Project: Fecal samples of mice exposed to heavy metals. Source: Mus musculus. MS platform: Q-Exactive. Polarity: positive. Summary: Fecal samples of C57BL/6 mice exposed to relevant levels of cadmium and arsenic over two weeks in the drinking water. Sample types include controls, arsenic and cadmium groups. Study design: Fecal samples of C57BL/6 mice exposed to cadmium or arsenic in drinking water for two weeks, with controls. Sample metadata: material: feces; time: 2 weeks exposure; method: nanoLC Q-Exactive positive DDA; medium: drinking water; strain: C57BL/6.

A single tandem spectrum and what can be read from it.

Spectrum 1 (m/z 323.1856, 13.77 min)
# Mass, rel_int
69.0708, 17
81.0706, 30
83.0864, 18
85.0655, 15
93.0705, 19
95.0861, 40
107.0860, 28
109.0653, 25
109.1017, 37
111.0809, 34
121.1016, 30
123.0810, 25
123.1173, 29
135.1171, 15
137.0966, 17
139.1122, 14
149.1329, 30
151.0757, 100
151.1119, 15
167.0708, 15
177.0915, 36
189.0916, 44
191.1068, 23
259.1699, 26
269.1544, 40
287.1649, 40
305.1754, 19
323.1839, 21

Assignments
1 (323.1856): Tentative composition C18H27O5+.
Peak assignments: 69.0708 C5H9+ | 81.0706 C6H9+ | 83.0864 C6H11+ | 85.0655 C5H9O+ | 93.0705 C7H9+ | 95.0861 C7H11+ | 107.0860 C8H11+ | 109.0653 C7H9O+ | 109.1017 C8H13+ | 111.0809 C7H11O+ | 121.1016 C9H13+ | 123.0810 C8H11O+ | 123.1173 C9H15+ | 135.1171 C10H15+ | 137.0966 C9H13O+ | 139.1122 C9H15O+ | 149.1329 C11H17+ | 151.0757 C9H11O2+ | 151.1119 C10H15O+ | 167.0708 C9H11O3+ | 177.0915 C11H13O2+ | 189.0916 C12H13O2+ | 191.1068 C12H15O2+ | 259.1699 C17H23O2+ (CH2O2 + H2O lost) | 269.1544 C18H21O2+ (3 H2O lost) | 287.1649 C18H23O3+ (2 H2O lost) | 305.1754 C18H25O4+ (H2O lost) | 323.1839 C18H27O5+ (precursor)
